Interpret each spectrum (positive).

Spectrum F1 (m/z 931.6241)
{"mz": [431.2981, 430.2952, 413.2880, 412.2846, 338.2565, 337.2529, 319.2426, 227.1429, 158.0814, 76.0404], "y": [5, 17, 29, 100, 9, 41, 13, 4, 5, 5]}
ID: Composition C52H87N2O12+; not identified further. Likely class: Steroids and steroid derivatives. Observed at 444 s.
Candidates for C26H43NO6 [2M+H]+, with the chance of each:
- glycocholic acid, CC(CCC(=O)NCC(=O)O)C1CCC2C3C(O)CC4CC(O)CCC4(C)C3CC(O)C12C 0.30
- none of these 0.70
Peak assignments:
- 76.0404 = C2H6NO2+
- 158.0814 = C7H12NO3+
- 227.1429 = C16H19O+
- 319.2426 = C24H31+
- 337.2529 = C24H33O+
- 412.2846 = C26H38NO3+
- 430.2952 = C26H40NO4+

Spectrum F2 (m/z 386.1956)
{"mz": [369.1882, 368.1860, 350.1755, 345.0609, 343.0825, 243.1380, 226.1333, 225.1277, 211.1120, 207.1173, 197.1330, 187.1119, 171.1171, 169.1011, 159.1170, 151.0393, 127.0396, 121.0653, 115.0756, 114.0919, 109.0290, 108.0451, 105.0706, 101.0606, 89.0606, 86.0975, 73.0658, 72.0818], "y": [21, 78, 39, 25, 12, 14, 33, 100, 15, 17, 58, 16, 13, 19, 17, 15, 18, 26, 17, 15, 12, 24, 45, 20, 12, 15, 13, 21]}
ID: Composition C22H28NO5+; not identified further. Observed at 446 s.
Peak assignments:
- 72.0818 = C4H10N+
- 73.0658 = C4H9O+
- 86.0975 = C5H12N+
- 101.0606 = C5H9O2+
- 105.0706 = C8H9+
- 108.0451 = C6H6NO+
- 109.0290 = C6H5O2+
- 114.0919 = C6H12NO+
- 115.0756 = C6H11O2+
- 121.0653 = C8H9O+
- 127.0396 = C6H7O3+
- 151.0393 = C8H7O3+
- 159.1170 = C12H15+
- 169.1011 = C13H13+
- 171.1171 = C13H15+
- 187.1119 = C13H15O+
- 197.1330 = C15H17+
- 207.1173 = C16H15+
- 211.1120 = C15H15O+
- 225.1277 = C16H17O+
- 243.1380 = C16H19O2+
- 350.1755 = C22H24NO3+
- 368.1860 = C22H26NO4+

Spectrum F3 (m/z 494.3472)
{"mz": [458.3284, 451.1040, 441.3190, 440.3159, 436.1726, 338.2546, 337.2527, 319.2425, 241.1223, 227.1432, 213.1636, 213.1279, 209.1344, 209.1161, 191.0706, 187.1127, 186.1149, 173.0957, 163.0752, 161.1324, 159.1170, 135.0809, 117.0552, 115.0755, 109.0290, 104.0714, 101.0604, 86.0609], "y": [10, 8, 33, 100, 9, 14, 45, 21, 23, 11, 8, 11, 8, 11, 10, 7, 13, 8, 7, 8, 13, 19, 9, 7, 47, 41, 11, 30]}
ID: C28H48NO6+; most likely C28H47NO6 as [M+H]+. No structure assigned. Likely class: Steroids and steroid derivatives. Observed at 447 s.
Peak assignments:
- 86.0609 = C4H8NO+
- 101.0604 = C5H9O2+
- 104.0714 = C4H10NO2+
- 109.0290 = C6H5O2+
- 115.0755 = C6H11O2+
- 117.0552 = C5H9O3+
- 135.0809 = C9H11O+
- 159.1170 = C12H15+
- 161.1324 = C12H17+
- 163.0752 = C10H11O2+
- 173.0957 = C12H13O+
- 187.1127 = C13H15O+
- 191.0706 = C11H11O3+
- 213.1279 = C15H17O+
- 213.1636 = C16H21+
- 227.1432 = C16H19O+
- 241.1223 = C16H17O2+
- 440.3159 = C28H42NO3+
- 458.3284 = C28H44NO4+

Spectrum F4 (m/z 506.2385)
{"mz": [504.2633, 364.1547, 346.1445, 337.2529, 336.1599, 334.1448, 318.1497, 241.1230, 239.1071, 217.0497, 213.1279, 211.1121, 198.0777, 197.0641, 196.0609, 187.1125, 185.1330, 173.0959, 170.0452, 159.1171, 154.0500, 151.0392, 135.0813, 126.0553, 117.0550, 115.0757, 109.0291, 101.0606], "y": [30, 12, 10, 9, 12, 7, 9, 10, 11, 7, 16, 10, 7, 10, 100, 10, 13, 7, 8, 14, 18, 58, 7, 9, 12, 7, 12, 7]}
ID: C26H36NO9+; most likely C26H35NO9 as [M+H]+. No structure assigned. Observed at 449 s.
Peak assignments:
- 101.0606 = C5H9O2+
- 109.0291 = C6H5O2+
- 115.0757 = C6H11O2+
- 117.0550 = C5H9O3+
- 126.0553 = C6H8NO2+
- 135.0813 = C9H11O+
- 151.0392 = C8H7O3+
- 154.0500 = C7H8NO3+
- 159.1171 = C12H15+
- 170.0452 = C7H8NO4+
- 173.0959 = C12H13O+
- 185.1330 = C14H17+
- 187.1125 = C13H15O+
- 196.0609 = C9H10NO4+
- 198.0777 = C9H12NO4+
- 211.1121 = C15H15O+
- 213.1279 = C15H17O+
- 217.0497 = C12H9O4+
- 239.1071 = C16H15O2+
- 241.1230 = C16H17O2+
- 337.2529 = C24H33O+

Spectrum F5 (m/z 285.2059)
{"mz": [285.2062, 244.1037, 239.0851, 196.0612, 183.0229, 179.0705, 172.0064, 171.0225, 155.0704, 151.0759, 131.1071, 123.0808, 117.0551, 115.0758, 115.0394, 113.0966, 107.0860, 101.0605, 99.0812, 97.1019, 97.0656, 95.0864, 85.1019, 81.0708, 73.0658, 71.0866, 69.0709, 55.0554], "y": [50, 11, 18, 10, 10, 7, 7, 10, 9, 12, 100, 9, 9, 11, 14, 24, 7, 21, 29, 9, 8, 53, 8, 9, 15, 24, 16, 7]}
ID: Composition C16H29O4+; not identified further. Observed at 450 s.
Candidates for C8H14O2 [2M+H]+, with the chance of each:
- Octane-2,3-dione, CCCCCC(=O)C(C)=O 0.12
- none of these 0.88
Peak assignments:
- 55.0554 = C4H7+
- 69.0709 = C5H9+
- 71.0866 = C5H11+
- 73.0658 = C4H9O+
- 81.0708 = C6H9+
- 85.1019 = C6H13+
- 95.0864 = C7H11+
- 97.0656 = C6H9O+
- 97.1019 = C7H13+
- 99.0812 = C6H11O+
- 101.0605 = C5H9O2+
- 107.0860 = C8H11+
- 113.0966 = C7H13O+
- 115.0394 = C5H7O3+
- 115.0758 = C6H11O2+
- 117.0551 = C5H9O3+
- 123.0808 = C8H11O+
- 131.1071 = C7H15O2+
- 151.0759 = C9H11O2+
- 155.0704 = C8H11O3+
- 285.2062 = C16H29O4+ precursor

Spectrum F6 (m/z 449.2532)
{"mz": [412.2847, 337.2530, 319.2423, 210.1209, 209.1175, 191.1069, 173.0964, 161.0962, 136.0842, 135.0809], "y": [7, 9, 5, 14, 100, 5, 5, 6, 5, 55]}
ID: C25H37O7+; most likely C25H36O7 as [M+H]+. No structure assigned. Likely class: Benzene and substituted derivatives. Observed at 451 s.
Candidates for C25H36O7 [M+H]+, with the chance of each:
- CC(C)(c1ccc(OCC(O)CO)cc1)c1ccc(OCC(O)COCCCCO)cc1 (in silico) 0.11
- none of these 0.89
Peak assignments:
- 135.0809 = C9H11O+
- 161.0962 = C11H13O+
- 173.0964 = C12H13O+
- 191.1069 = C12H15O2+
- 209.1175 = C12H17O3+
- 319.2423 = C24H31+
- 337.2530 = C24H33O+

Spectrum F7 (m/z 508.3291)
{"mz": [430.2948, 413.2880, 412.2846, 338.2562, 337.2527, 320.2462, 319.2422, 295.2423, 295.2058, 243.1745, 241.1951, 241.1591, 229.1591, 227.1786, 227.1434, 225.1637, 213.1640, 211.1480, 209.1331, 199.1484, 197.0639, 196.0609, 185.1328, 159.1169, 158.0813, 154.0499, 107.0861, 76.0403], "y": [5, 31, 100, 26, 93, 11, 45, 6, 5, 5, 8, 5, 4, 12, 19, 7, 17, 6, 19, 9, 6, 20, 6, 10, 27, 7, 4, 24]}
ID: C28H46NO7+; most likely C28H45NO7 as [M+H]+. No structure assigned. Likely class: Steroids and steroid derivatives. Observed at 452 s.
Peak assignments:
- 76.0403 = C2H6NO2+
- 107.0861 = C8H11+
- 154.0499 = C7H8NO3+
- 158.0813 = C7H12NO3+
- 159.1169 = C12H15+
- 185.1328 = C14H17+
- 196.0609 = C9H10NO4+
- 199.1484 = C15H19+
- 209.1331 = C16H17+
- 211.1480 = C16H19+
- 213.1640 = C16H21+
- 225.1637 = C17H21+
- 227.1434 = C16H19O+
- 229.1591 = C16H21O+
- 241.1591 = C17H21O+
- 241.1951 = C18H25+
- 243.1745 = C17H23O+
- 295.2423 = C22H31+
- 412.2846 = C26H38NO3+
- 430.2948 = C26H40NO4+

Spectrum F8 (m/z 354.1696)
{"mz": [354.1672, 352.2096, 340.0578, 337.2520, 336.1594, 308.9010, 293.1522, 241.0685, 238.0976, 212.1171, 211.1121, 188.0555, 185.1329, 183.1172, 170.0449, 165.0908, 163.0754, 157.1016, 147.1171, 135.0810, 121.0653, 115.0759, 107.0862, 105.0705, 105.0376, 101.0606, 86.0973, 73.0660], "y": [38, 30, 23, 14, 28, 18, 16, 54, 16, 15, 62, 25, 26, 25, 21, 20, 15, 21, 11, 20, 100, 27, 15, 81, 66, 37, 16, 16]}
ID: Composition C21H24NO4+; not identified further. Observed at 453 s.
Peak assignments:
- 73.0660 = C4H9O+
- 86.0973 = C5H12N+
- 101.0606 = C5H9O2+
- 105.0705 = C8H9+
- 107.0862 = C8H11+
- 115.0759 = C6H11O2+
- 121.0653 = C8H9O+
- 135.0810 = C9H11O+
- 147.1171 = C11H15+
- 157.1016 = C12H13+
- 163.0754 = C10H11O2+
- 165.0908 = C10H13O2+
- 170.0449 = C7H8NO4+
- 183.1172 = C14H15+
- 185.1329 = C14H17+
- 211.1121 = C15H15O+
- 336.1594 = C21H22NO3+
- 354.1672 = C21H24NO4+ precursor

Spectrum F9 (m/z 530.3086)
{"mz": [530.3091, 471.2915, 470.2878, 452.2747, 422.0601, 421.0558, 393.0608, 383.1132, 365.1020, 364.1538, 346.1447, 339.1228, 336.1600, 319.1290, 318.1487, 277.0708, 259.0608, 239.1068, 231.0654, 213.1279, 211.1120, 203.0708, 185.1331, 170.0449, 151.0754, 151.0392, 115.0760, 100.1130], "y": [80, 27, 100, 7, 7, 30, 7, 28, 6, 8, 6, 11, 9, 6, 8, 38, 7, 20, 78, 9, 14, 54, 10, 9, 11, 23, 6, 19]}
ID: C28H45NNaO7+; most likely C28H45NO7 as [M+Na]+. No structure assigned. Likely class: Steroids and steroid derivatives. Observed at 454 s.
Peak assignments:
- 100.1130 = C6H14N+
- 115.0760 = C6H11O2+
- 151.0392 = C8H7O3+
- 151.0754 = C9H11O2+
- 170.0449 = C7H8NO4+
- 185.1331 = C14H17+
- 203.0708 = C12H11O3+
- 211.1120 = C15H15O+
- 213.1279 = C15H17O+
- 231.0654 = C13H11O4+
- 239.1068 = C16H15O2+
- 259.0608 = C14H11O5+
- 277.0708 = C14H13O6+
- 470.2878 = C26H41NNaO5+
- 530.3091 = C28H45NNaO7+ precursor

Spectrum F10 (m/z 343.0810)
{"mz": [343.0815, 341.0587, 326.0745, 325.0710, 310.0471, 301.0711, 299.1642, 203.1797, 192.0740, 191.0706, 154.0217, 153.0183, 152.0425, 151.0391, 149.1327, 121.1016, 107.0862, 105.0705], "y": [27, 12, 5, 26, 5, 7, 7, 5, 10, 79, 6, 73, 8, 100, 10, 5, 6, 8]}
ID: C18H15O7+; most likely C18H14O7 as [M+H]+. No structure assigned. Observed at 455 s.
Peak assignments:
- 105.0705 = C8H9+
- 151.0391 = C8H7O3+
- 153.0183 = C7H5O4+
- 191.0706 = C11H11O3+
- 301.0711 = C16H13O6+
- 325.0710 = C18H13O6+
- 343.0815 = C18H15O7+ precursor

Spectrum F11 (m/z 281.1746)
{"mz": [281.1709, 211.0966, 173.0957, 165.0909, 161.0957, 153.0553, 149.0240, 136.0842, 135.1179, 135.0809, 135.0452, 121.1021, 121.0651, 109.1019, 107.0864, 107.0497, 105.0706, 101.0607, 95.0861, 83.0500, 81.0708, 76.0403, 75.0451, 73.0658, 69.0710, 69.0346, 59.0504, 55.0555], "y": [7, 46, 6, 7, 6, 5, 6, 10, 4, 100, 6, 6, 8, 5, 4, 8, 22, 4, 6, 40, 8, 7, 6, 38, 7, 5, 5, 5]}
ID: C16H25O4+; most likely C16H24O4 as [M+H]+. No structure assigned. Observed at 455 s.
Peak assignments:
- 69.0346 = C4H5O+
- 69.0710 = C5H9+
- 73.0658 = C4H9O+
- 75.0451 = C3H7O2+
- 81.0708 = C6H9+
- 83.0500 = C5H7O+
- 95.0861 = C7H11+
- 101.0607 = C5H9O2+
- 105.0706 = C8H9+
- 107.0497 = C7H7O+
- 107.0864 = C8H11+
- 109.1019 = C8H13+
- 121.0651 = C8H9O+
- 121.1021 = C9H13+
- 135.0452 = C8H7O2+
- 135.0809 = C9H11O+
- 135.1179 = C10H15+
- 149.0240 = C8H5O3+
- 153.0553 = C8H9O3+
- 161.0957 = C11H13O+
- 165.0909 = C10H13O2+
- 211.0966 = C11H15O4+

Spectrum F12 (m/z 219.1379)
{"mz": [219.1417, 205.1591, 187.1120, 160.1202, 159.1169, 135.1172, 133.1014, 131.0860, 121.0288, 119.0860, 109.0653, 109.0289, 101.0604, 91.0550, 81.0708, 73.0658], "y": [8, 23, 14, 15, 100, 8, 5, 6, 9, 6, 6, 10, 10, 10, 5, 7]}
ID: Composition C14H19O2+; not identified further. Observed at 456 s.
Peak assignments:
- 73.0658 = C4H9O+
- 81.0708 = C6H9+
- 91.0550 = C7H7+
- 101.0604 = C5H9O2+
- 109.0289 = C6H5O2+
- 109.0653 = C7H9O+
- 119.0860 = C9H11+
- 121.0288 = C7H5O2+
- 131.0860 = C10H11+
- 133.1014 = C10H13+
- 135.1172 = C10H15+
- 159.1169 = C12H15+
- 187.1120 = C13H15O+

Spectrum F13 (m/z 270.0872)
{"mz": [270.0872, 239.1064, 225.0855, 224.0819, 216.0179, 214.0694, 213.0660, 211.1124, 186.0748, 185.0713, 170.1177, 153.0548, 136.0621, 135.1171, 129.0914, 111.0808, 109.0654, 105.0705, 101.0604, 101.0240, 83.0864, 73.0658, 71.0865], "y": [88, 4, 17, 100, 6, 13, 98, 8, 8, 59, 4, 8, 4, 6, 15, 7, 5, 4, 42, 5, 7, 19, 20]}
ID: C14H12N3O3+; most likely C14H11N3O3 as [M+H]+. No structure assigned. Likely class: Carboxylic acids and derivatives. Observed at 457 s.
Peak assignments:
- 101.0240 = C4H5O3+
- 105.0705 = C8H9+
- 153.0548 = C8H9O3+
- 185.0713 = C11H9N2O+
- 213.0660 = C12H9N2O2+
- 224.0819 = C13H10N3O+
- 270.0872 = C14H12N3O3+ precursor

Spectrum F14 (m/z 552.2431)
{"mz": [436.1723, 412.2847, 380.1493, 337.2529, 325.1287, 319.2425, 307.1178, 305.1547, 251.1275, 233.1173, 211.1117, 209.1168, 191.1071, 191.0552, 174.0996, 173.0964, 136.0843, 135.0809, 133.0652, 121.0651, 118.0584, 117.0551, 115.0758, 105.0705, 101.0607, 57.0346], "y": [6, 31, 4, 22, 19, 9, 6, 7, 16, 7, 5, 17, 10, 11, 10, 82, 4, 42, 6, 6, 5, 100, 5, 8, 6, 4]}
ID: Composition C27H38NO11+; not identified further. Observed at 458 s.
Peak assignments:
- 57.0346 = C3H5O+
- 101.0607 = C5H9O2+
- 105.0705 = C8H9+
- 115.0758 = C6H11O2+
- 117.0551 = C5H9O3+
- 121.0651 = C8H9O+
- 133.0652 = C9H9O+
- 135.0809 = C9H11O+
- 173.0964 = C12H13O+
- 191.0552 = C7H11O6+
- 191.1071 = C12H15O2+
- 211.1117 = C15H15O+
- 233.1173 = C14H17O3+
- 251.1275 = C14H19O4+
- 307.1178 = C16H19O6+
- 319.2425 = C24H31+
- 325.1287 = C16H21O7+
- 337.2529 = C24H33O+

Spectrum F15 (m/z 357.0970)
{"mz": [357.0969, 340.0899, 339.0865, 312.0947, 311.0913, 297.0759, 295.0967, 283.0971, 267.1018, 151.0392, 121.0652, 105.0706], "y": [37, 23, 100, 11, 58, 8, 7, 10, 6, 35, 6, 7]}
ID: C19H17O7+; most likely C19H16O7 as [M+H]+. No structure assigned. Observed at 458 s.
Peak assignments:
- 105.0706 = C8H9+
- 121.0652 = C8H9O+
- 151.0392 = C8H7O3+
- 267.1018 = C17H15O3+
- 283.0971 = C17H15O4+
- 295.0967 = C18H15O4+
- 297.0759 = C17H13O5+
- 311.0913 = C18H15O5+
- 339.0865 = C19H15O6+
- 357.0969 = C19H17O7+ precursor

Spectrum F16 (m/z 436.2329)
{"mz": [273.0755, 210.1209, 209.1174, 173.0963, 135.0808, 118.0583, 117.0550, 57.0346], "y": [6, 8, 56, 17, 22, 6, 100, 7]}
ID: C23H34NO7+; most likely C23H30O7 as [M+NH4]+. No structure assigned. Likely class: Benzene and substituted derivatives. Observed at 460 s.
Candidates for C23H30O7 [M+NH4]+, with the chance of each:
- CC(=O)OCC(O)COc1ccc(C(C)(C)c2ccc(OCC(O)CO)cc2)cc1 (in silico) 0.20
- CC(=O)OC(CO)COc1ccc(C(C)(C)c2ccc(OCC(O)CO)cc2)cc1 (in silico) 0.04
- none of these 0.76
Peak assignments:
- 57.0346 = C3H5O+
- 117.0550 = C5H9O3+
- 135.0808 = C9H11O+
- 173.0963 = C12H13O+
- 209.1174 = C12H17O3+

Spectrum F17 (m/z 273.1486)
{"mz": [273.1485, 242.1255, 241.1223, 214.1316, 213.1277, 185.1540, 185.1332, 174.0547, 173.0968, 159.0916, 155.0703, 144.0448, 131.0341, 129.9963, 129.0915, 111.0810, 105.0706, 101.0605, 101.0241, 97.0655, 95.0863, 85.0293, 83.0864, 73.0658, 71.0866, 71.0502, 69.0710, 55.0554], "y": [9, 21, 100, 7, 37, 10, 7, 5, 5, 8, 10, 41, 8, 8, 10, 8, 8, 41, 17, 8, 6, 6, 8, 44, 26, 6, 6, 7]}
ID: Composition C17H21O3+; not identified further. Observed at 461 s.
Peak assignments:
- 55.0554 = C4H7+
- 69.0710 = C5H9+
- 71.0502 = C4H7O+
- 71.0866 = C5H11+
- 73.0658 = C4H9O+
- 83.0864 = C6H11+
- 85.0293 = C4H5O2+
- 95.0863 = C7H11+
- 97.0655 = C6H9O+
- 101.0241 = C4H5O3+
- 101.0605 = C5H9O2+
- 105.0706 = C8H9+
- 111.0810 = C7H11O+
- 129.0915 = C7H13O2+
- 155.0703 = C8H11O3+
- 173.0968 = C12H13O+
- 185.1332 = C14H17+
- 213.1277 = C15H17O+
- 241.1223 = C16H17O2+
- 273.1485 = C17H21O3+ precursor

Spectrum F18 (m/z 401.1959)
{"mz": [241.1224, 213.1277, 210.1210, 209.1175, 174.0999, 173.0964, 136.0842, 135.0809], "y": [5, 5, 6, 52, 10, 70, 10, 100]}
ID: C23H29O6+; most likely C23H28O6 as [M+H]+. No structure assigned. Likely class: Benzene and substituted derivatives. Observed at 461 s.
Peak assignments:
- 135.0809 = C9H11O+
- 173.0964 = C12H13O+
- 209.1175 = C12H17O3+
- 213.1277 = C15H17O+
- 241.1224 = C16H17O2+

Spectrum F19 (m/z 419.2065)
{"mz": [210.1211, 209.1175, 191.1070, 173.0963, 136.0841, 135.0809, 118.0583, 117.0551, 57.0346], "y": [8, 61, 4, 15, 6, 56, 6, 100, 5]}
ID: C23H31O7+; most likely C23H30O7 as [M+H]+. No structure assigned. Likely class: Benzene and substituted derivatives. Observed at 462 s.
Candidates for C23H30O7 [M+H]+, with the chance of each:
- CC(=O)OCC(O)COc1ccc(C(C)(C)c2ccc(OCC(O)CO)cc2)cc1 (in silico) 0.14
- CC(=O)OC(CO)COc1ccc(C(C)(C)c2ccc(OCC(O)CO)cc2)cc1 (in silico) 0.05
- none of these 0.81
Peak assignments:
- 57.0346 = C3H5O+
- 117.0551 = C5H9O3+
- 135.0809 = C9H11O+
- 173.0963 = C12H13O+
- 191.1070 = C12H15O2+
- 209.1175 = C12H17O3+

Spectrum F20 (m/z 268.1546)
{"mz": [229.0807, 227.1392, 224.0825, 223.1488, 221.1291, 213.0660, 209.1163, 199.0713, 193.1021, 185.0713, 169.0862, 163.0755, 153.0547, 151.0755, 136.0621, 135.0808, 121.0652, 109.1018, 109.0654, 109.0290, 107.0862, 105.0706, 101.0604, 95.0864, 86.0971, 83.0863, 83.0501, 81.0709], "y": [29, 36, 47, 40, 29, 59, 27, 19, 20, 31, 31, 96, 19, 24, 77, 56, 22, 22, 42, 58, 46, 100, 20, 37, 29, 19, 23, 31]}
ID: Composition C14H22NO4+; not identified further. Observed at 464 s.
Peak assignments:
- 81.0709 = C6H9+
- 83.0501 = C5H7O+
- 83.0863 = C6H11+
- 95.0864 = C7H11+
- 101.0604 = C5H9O2+
- 105.0706 = C8H9+
- 107.0862 = C8H11+
- 109.0290 = C6H5O2+
- 109.0654 = C7H9O+
- 109.1018 = C8H13+
- 121.0652 = C8H9O+
- 135.0808 = C9H11O+
- 151.0755 = C9H11O2+
- 153.0547 = C8H9O3+
- 163.0755 = C10H11O2+
- 169.0862 = C9H13O3+

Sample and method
Organism or sample type: Fusarium fujikuroi
MS platform: Q Exactive
Sample: medium: low-nitrogen ICI medium (6 mM NH4NO3); treatment: unconditioned medium control; material: culture extract
Project: Fusarium
Keywords: Co-Culture 10% ICI 100% ICI
Accession: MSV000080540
